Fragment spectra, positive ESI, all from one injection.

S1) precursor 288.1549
strong (>30%): 70.0651 [C4H8N+] 72.0807 [C4H10N+] 86.0962 [C5H12N+]
medium (5-30%): 60.0445 [C2H6NO+] 157.0968 [C7H13N2O2+ (loss of C5H9NO3)] 171.1488 [C9H19N2O+ (loss of C3H3NO4)] 185.0917 [C8H13N2O3+ (loss of C4H9NO2)] 185.1644 [C10H21N2O+ (loss of C2HNO4)] 199.1438 [C10H19N2O2+ (loss of C2H3NO3)] 201.1230 [C9H17N2O3+ (loss of C3H5NO2)] 213.1594 [C11H21N2O2+ (loss of CHNO3)] 288.1539 [C12H22N3O5+ (precursor)]
weak (<5%): 55.0544 [C4H7+] 60.0558 69.0699 84.0806 104.0704 [C4H10NO2+ (loss of C8H12N2O3)] 113.0596 175.1198 189.1232 [C8H17N2O3+ (loss of C4H5NO2)]
ID: Ion C12H22N3O5+, likely [M+H]+ of C12H21N3O5; structure open. Elutes at 34 s.

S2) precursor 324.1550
strong (>30%): 115.0864 [C5H11N2O+] 136.0755 [C8H10NO+ (loss of C7H12N2O4)] 143.0813 [C6H11N2O2+ (loss of C9H11NO3)] 144.0653 [C6H10NO3+ (loss of C9H12N2O2)] 161.0917 [C6H13N2O3+ (loss of C9H9NO2)] 182.0809 [C9H12NO3+ (loss of C6H10N2O2)]
medium (5-30%): 70.0651 [C4H8N+] 72.0807 [C4H10N+] 84.0443 [C4H6NO+] 84.0807 [C5H10N+] 86.0963 [C5H12N+] 91.0541 [C7H7+] 116.0702 [C5H10NO2+] 119.0489 [C8H7O+] 120.0806 [C8H10N+] 123.0439 [C7H7O2+] 127.0389 [C6H7O3+ (loss of C9H15N3O2)] 129.1020 [C6H13N2O+ (loss of C9H9NO4)] 147.0437 [C9H7O2+ (loss of C6H15N3O3)] 165.0543 [C9H9O3+ (loss of C6H13N3O2)] 253.1180 [C12H17N2O4+ (loss of C3H5NO)] 307.1278 [C15H19N2O5+ (loss of NH3)] 324.1550 [C15H22N3O5+ (precursor)]
weak (<5%): 56.0497 74.0599 [C3H8NO+] 110.0709 [C5H8N3+] 191.1175 [C11H15N2O+ (loss of C4H7NO4)] 290.1022
ID: Ion C15H22N3O5+, likely [M+H]+ of C15H21N3O5; structure open. Class: Carboxylic acids and derivatives. Elutes at 41 s.
Ranked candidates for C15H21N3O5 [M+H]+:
- COC(=O)C(CCC(N)=O)NC(=O)C(N)Cc1ccc(O)cc1 (in silico), p=0.09
- Ala-Ala-Tyr, CC(N)C(=O)NC(C)C(=O)NC(Cc1ccc(O)cc1)C(=O)O, p=0.08
- none of these, p=0.83

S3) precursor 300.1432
strong (>30%): 121.0646 [C8H9O+ (loss of C6H13NO5)] 282.1331 [C14H20NO5+ (loss of H2O)]
medium (5-30%): 93.0698 [C7H9+] 150.0911 [C9H12NO+ (loss of C5H10O5)] 300.1437 [C14H22NO6+ (precursor)]
weak (<5%): 91.0541 97.0282 103.0541 [C8H7+ (loss of C6H15NO6)] 144.0655 162.0758 [C6H12NO4+ (loss of C8H10O2)] 264.1226
ID: Ion C14H22NO6+, likely [M+H]+ of C14H21NO6; structure open. Elutes at 23 s.
Ranked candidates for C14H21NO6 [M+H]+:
- Oc1ccc(CCNCC2(O)OCC(O)C(O)C2O)cc1 (in silico), p=0.06
- OCC1OC(O)(CNCCc2ccc(O)cc2)C(O)C1O (in silico), p=0.05
- none of these, p=0.89

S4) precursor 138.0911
strong (>30%): 121.0646 [C8H9O+ (loss of NH3)]
medium (5-30%): 91.0541 [C7H7+ (loss of CH5NO)] 93.0698 [C7H9+ (loss of CH3NO)] 103.0542 [C8H7+ (loss of H2O + NH3)]
weak (<5%): 94.0651 110.0599 [C6H8NO+ (loss of C2H4)]
ID: Ion formula C8H12NO+; adduct and structure open. Elutes at 23 s.

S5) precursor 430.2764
strong (>30%): 70.0651 [C4H8N+] 430.2767 [C18H36N7O5+ (precursor)]
medium (5-30%): 60.0558 72.0807 [C4H10N+] 84.0443 [C4H6NO+] 86.0962 [C5H12N+] 112.0867 [C5H10N3+] 144.0653 [C6H10NO3+] 157.1084 [C6H13N4O+] 161.0917 [C6H13N2O3+] 183.1489 [C10H19N2O+] 225.1707 [C11H21N4O+] 413.2495 [C18H33N6O5+ (loss of NH3)]
weak (<5%): 71.0490 [C4H7O+] 84.0807 [C5H10N+] 88.0755 98.0596 115.0863 129.1019 [C6H13N2O+] 138.1274 140.0815 [C6H10N3O+] 182.1649 187.1075 [C8H15N2O3+] 208.1445 210.1599 [C11H20N3O+] 253.1655 274.1395 274.1751
ID: Ion C18H36N7O5+, likely [M+H]+ of C18H35N7O5; structure open. Elutes at 43 s.

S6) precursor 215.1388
strong (>30%): 70.0651 [C4H8N+ (loss of C6H11NO3)]
medium (5-30%): 72.0807 [C4H10N+ (loss of C6H9NO3)] 116.0704 [C5H10NO2+ (loss of C5H9NO)] 215.1388 [C10H19N2O3+ (precursor)]
ID: Ion C10H19N2O3+, likely [M+H]+ of C10H18N2O3; structure open. Elutes at 27 s.

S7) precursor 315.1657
strong (>30%): 70.0651 [C4H8N+] 281.1128
medium (5-30%): 81.0334 [C5H5O+] 86.0599 [C4H8NO+] 87.0552 [C3H7N2O+] 125.0707 [C6H9N2O+ (loss of C7H14N2O4)] 184.1079 [C8H14N3O2+ (loss of C5H9NO3)] 201.1231 [C9H17N2O3+ (loss of C4H6N2O2)] 211.1074 [C10H15N2O3+ (loss of C3H8N2O2)] 212.1027 [C9H14N3O3+ (loss of C4H9NO2)] 239.1023 [C11H15N2O4+ (loss of C2H8N2O)] 297.1554 [C13H21N4O4+ (loss of H2O)] 298.1392 [C13H20N3O5+ (loss of NH3)] 315.1658 [C13H23N4O5+ (precursor)]
weak (<5%): 84.0807 86.0963 102.0548 104.0704 [C4H10NO2+] 110.0235 [C5H4NO2+] 114.0547 124.0391 [C6H6NO2+ (loss of C7H17N3O3)] 150.0546 178.0496 178.0972 195.0763 [C9H11N2O3+ (loss of C4H12N2O2)] 280.1287
ID: Ion C13H23N4O5+, likely [M+H]+ of C13H22N4O5; structure open. Elutes at 31 s.

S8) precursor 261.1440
strong (>30%): 72.0807 [C4H10N+ (loss of C7H11NO5)] 84.0443 [C4H6NO+ (loss of C7H15NO4)] 86.0963 [C5H12N+ (loss of C6H9NO5)] 144.0653 [C6H10NO3+ (loss of C5H11NO2)] 162.0758 [C6H12NO4+ (loss of C5H9NO)]
medium (5-30%): 55.0545 [C4H7+] 102.0548 [C4H8NO2+ (loss of C7H13NO3)] 132.1018 197.1283 243.1335 243.1539 261.1446 [C11H21N2O5+ (precursor)]
weak (<5%): 56.0497 83.0602 84.0806 85.0476 87.0996 116.0705 [C5H10NO2+ (loss of C6H11NO3)] 244.1367
ID: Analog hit: Val-Glu | CC(C)C(N)C(=O)NC(CCC(=O)O)C(=O)O | [M+H]+ | delta +14.0157 | +CH2. So [M+H]+ of C11H20N2O5. The formula is firmer than the structure. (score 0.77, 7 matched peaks). Elutes at 48 s.

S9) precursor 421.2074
strong (>30%): 70.0651 [C4H8N+]
medium (5-30%): 72.0808 [C4H10N+] 84.0443 [C4H6NO+] 84.0806 [C5H10N+] 86.0964 [C5H12N+] 120.0805 [C8H10N+] 136.0754 [C8H10NO+] 141.1021 [C7H13N2O+] 169.0969 [C8H13N2O2+] 182.0809 [C9H12NO3+] 240.1337 [C11H18N3O3+ (loss of C9H11NO3)] 253.1174 [C12H17N2O4+ (loss of C8H12N2O2)] 421.2071 [C20H29N4O6+ (precursor)]
weak (<5%): 60.0445 110.0713 115.0863 [C5H11N2O+] 129.1022 143.0813 165.0542 175.1189
ID: Ion C20H29N4O6+, likely [M+H]+ of C20H28N4O6; structure open. Class: Polypeptides. Elutes at 39 s.
Ranked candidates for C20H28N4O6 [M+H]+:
- CC(NC(=O)C(C)NC(=O)C1CCCN1)C(=O)NC(Cc1ccc(O)cc1)C(=O)O (in silico), p=0.22
- none of these, p=0.78

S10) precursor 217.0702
strong (>30%): 55.0181 [C3H3O+ (loss of C6H10O5)] 55.0545 [C4H7+ (loss of C5H6O6)] 57.0338 [C3H5O+ (loss of C6H8O5)] 67.0544 [C5H7+ (loss of C4H6O6)] 69.0336 [C4H5O+ (loss of C5H8O5)] 69.0698 [C5H9+ (loss of C4H4O6)] 79.0542 [C6H7+ (loss of C3H6O6)] 81.0334 [C5H5O+ (loss of C4H8O5)] 81.0699 [C6H9+ (loss of C3H4O6)] 83.0490 [C5H7O+ (loss of C4H6O5)] 87.0439 [C4H7O2+ (loss of C5H6O4)] 91.0541 [C7H7+ (loss of C2H6O6)] 93.0699 [C7H9+ (loss of C2H4O6)] 95.0855 [C7H11+ (loss of C2H2O6)] 97.1012 105.0698 [C8H9+ (loss of CH4O6)] 107.0853 111.0440 [C6H7O2+ (loss of C3H6O4)] 119.0853 121.1008 125.0958 133.1008 147.1166 155.0702 [C8H11O3+ (loss of CH2O3)] 157.1011 161.1325 173.0802 [C8H13O4+ (loss of CO2)] 199.0137
ID: Ion formula C9H13O6+; adduct and structure open. Elutes at 9 s.

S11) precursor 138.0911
strong (>30%): 121.0646 [C8H9O+ (loss of NH3)]
medium (5-30%): 91.0541 [C7H7+ (loss of CH5NO)] 93.0698 [C7H9+ (loss of CH3NO)] 94.0650 [C6H8N+ (loss of C2H4O)] 96.0443 [C5H6NO+ (loss of C3H6)] 103.0541 [C8H7+ (loss of H2O + NH3)] 110.0599 [C6H8NO+ (loss of C2H4)] 114.9706 120.0446 128.9507 138.0911 [C8H12NO+ (precursor)]
weak (<5%): 53.0388 55.9347 56.9651 65.0385 67.0543 78.9495 82.0651 92.0492 95.0489 [C6H7O+ (loss of C2H5N)] 110.0962
ID: Ion C8H12NO+, likely [M+H]+ of C8H11NO; structure open. Elutes at 45 s.
Ranked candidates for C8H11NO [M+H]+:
- Tyramine, NCCc1ccc(O)cc1, p=0.12
- none of these, p=0.88

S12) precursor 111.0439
strong (>30%): 55.0545 [C4H7+ (loss of C2O2)] 65.0387 [C5H5+ (loss of CH2O2)] 69.0699 83.0490 [C5H7O+ (loss of CO)] 111.0439 [C6H7O2+ (precursor)]
medium (5-30%): 53.0389 [C4H5+ (loss of C2H2O2)] 55.0181 [C3H3O+ (loss of C3H4O)] 67.0543 [C5H7+ (loss of CO2)] 69.0335 [C4H5O+ (loss of C2H2O)] 83.0600 91.0541 93.0334 [C6H5O+ (loss of H2O)] 93.0698
weak (<5%): 53.0025 56.0497 57.0336 68.0495 68.9970 71.0126 81.0697 82.0525 83.0853 93.0444 94.0287 95.0490
ID: Ion formula C6H7O2+; adduct and structure open. Co-elutes with S10, which gives this ion as a fragment: possibly formed in the source. Elutes at 12 s.

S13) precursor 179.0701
strong (>30%): 137.0595 [C8H9O2+ (loss of C2H2O)]
medium (5-30%): 70.0651 73.0283 [C3H5O2+ (loss of C7H6O)] 79.0542 [C6H7+ (loss of C4H4O3)] 81.0698 [C6H9+ (loss of C4H2O3)] 91.0541 [C7H7+ (loss of C3H4O3)] 105.0697 [C8H9+ (loss of C2H2O3)] 109.0646 [C7H9O+ (loss of C3H2O2)] 119.0490 [C8H7O+ (loss of C2H4O2)] 133.0075 133.0646 [C9H9O+ (loss of CH2O2)] 137.0236 [C7H5O3+ (loss of C3H6)] 147.0438 [C9H7O2+ (loss of CH4O)] 151.0752 [C9H11O2+ (loss of CO)] 161.0020 161.0592 [C10H9O2+ (loss of H2O)] 179.0703 [C10H11O3+ (precursor)]
weak (<5%): 55.0181 67.0543 69.0334 81.0334 [C5H5O+ (loss of C5H6O2)] 84.0807 95.0490 95.0854 [C7H11+ (loss of C3O3)] 107.0489 [C7H7O+ (loss of C3H4O2)] 123.0438 [C7H7O2+ (loss of C3H4O)] 133.1010 134.0961
ID: Ion formula C10H11O3+; adduct and structure open. Elutes at 43 s.

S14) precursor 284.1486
strong (>30%): 105.0697 [C8H9+ (loss of C6H13NO5)] 266.1384 [C14H20NO4+ (loss of H2O)]
medium (5-30%): 70.0651 [C4H8N+] 120.0806 [C8H10N+ (loss of C6H12O5)] 134.0963 [C9H12N+ (loss of C5H10O5)] 152.0564 248.1278 [C14H18NO3+ (loss of 2 H2O)] 284.1495 [C14H22NO5+ (precursor)]
weak (<5%): 60.0445 72.0808 79.0542 84.0443 84.0807 85.0283 86.0963 91.0541 103.0540 110.0713 122.0962 166.0861 227.1140
ID: Ion C14H22NO5+, likely [M+H]+ of C14H21NO5; structure open. Elutes at 46 s.

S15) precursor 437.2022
strong (>30%): 70.0651 [C4H8N+] 157.0969 [C7H13N2O2+]
medium (5-30%): 60.0445 [C2H6NO+] 136.0755 [C8H10NO+] 141.1019 [C7H13N2O+] 169.0971 [C8H13N2O2+] 182.0810 [C9H12NO3+] 185.0918 [C8H13N2O3+] 253.1173 [C12H17N2O4+ (loss of C8H12N2O3)] 256.1288 [C11H18N3O4+ (loss of C9H11NO3)] 350.1705 [C17H24N3O5+ (loss of C3H5NO2)] 437.2039 [C20H29N4O7+ (precursor)]
weak (<5%): 72.0807 84.0443 84.0806 [C5H10N+] 86.0964 [C5H12N+] 110.0712 129.1023 149.0233 165.0550 238.1189
ID: Ion C20H29N4O7+, likely [M+H]+ of C20H28N4O7; structure open. Class: Polypeptides. Elutes at 41 s.
Ranked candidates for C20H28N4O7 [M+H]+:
- CC(NC(=O)C1CCCN1C(=O)C(N)CO)C(=O)NC(Cc1ccc(O)cc1)C(=O)O (in silico), p=0.22
- none of these, p=0.78

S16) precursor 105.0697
strong (>30%): 79.0541 [C6H7+ (loss of C2H2)] 105.0697 [C8H9+ (precursor)]
medium (5-30%): 53.0389 [C4H5+ (loss of C4H4)] 95.0489 103.0541
weak (<5%): 51.0233 77.0384 [C6H5+ (loss of C2H4)]
ID: Ion formula C8H9+; adduct and structure open. Possibly formed in the source. Elutes at 49 s.

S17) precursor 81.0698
strong (>30%): 53.0389 [C4H5+ (loss of C2H4)] 79.0541 81.0697 [C6H9+ (precursor)]
weak (<5%): 51.0233 62.9900
ID: Ion formula C6H9+; adduct and structure open. Elutes at 8 s.

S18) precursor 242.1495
strong (>30%): 83.0602 [C4H7N2+ (loss of C7H13NO3)] 242.1494 [C11H20N3O3+ (precursor)]
medium (5-30%): 86.0962 [C5H12N+ (loss of C6H8N2O3)] 196.1441 [C10H18N3O+ (loss of CH2O2)]
weak (<5%): 56.0497 [C3H6N+ (loss of C8H14N2O3)] 84.0806 129.0655 129.1020 225.1592
ID: Ion formula C11H20N3O3+; adduct and structure open. Elutes at 43 s.

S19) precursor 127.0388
strong (>30%): 127.0388 [C6H7O3+ (precursor)]
medium (5-30%): 53.0389 [C4H5+ (loss of C2H2O3)] 69.0335 [C4H5O+ (loss of C2H2O2)] 81.0334 [C5H5O+ (loss of CH2O2)] 109.0283 [C6H5O2+ (loss of H2O)]
weak (<5%): 55.0181 [C3H3O+ (loss of C3H4O2)] 55.0545 [C4H7+ (loss of C2O3)] 57.0337 [C3H5O+ (loss of C3H2O2)] 57.0701 67.0543 71.0126 [C3H3O2+ (loss of C3H4O)] 71.0491 [C4H7O+ (loss of C2O2)] 81.0698 83.0126 [C4H3O2+ (loss of C2H4O)] 83.0492 [C5H7O+ (loss of CO2)] 85.0283 [C4H5O2+ (loss of C2H2O)] 85.0647 97.0282 [C5H5O2+ (loss of CH2O)] 99.0439 [C5H7O2+ (loss of CO)] 110.0236
ID: Ion formula C6H7O3+; adduct and structure open. Elutes at 12 s.

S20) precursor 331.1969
strong (>30%): 72.0807 [C4H10N+] 83.0602 [C4H7N2+] 84.0443 [C4H6NO+] 86.0962 [C5H12N+] 90.0548 [C3H8NO2+] 144.0653 [C6H10NO3+ (loss of C8H17N3O2)] 147.0762 [C5H11N2O3+ (loss of C9H16N2O2)] 161.0917 [C6H13N2O3+ (loss of C8H14N2O2)] 196.1441 [C10H18N3O+ (loss of C4H9NO4)] 197.1282 [C10H17N2O2+ (loss of C4H10N2O3)] 313.1863 [C14H25N4O4+ (loss of H2O)]
medium (5-30%): 70.0651 [C4H8N+] 84.0806 [C5H10N+] 101.0708 [C4H9N2O+] 102.0548 [C4H8NO2+] 129.0655 [C5H9N2O2+] 129.1020 [C6H13N2O+] 141.0657 [C6H9N2O2+ (loss of C8H18N2O3)] 143.1177 [C7H15N2O+ (loss of C7H12N2O4)] 157.1331 [C8H17N2O+ (loss of C6H10N2O4)] 214.1545 [C10H20N3O2+ (loss of C4H7NO3)] 218.1129 [C8H16N3O4+ (loss of C6H11NO)] 224.1391 [C11H18N3O2+ (loss of C3H9NO3)] 225.1233 [C11H17N2O3+ (loss of C3H10N2O2)] 242.1496 [C11H20N3O3+ (loss of C3H7NO2)] 313.2709 314.1705 [C14H24N3O5+ (loss of NH3)] 331.1953 [C14H27N4O5+ (precursor)]
ID: Ion C14H27N4O5+, likely [M+H]+ of C14H26N4O5; structure open. Elutes at 43 s.
Ranked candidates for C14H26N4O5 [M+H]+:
- Gln-Leu-Ala, CC(C)CC(NC(=O)C(N)CCC(N)=O)C(=O)NC(C)C(=O)O, p=0.11
- none of these, p=0.89

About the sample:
Source: Mus musculus
Instrument: Q Exactive
Preparation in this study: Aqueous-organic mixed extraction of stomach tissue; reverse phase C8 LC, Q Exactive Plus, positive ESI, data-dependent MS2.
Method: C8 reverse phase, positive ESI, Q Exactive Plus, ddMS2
Material: stomach tissue
Project: Mice GIMap Stomach Positive
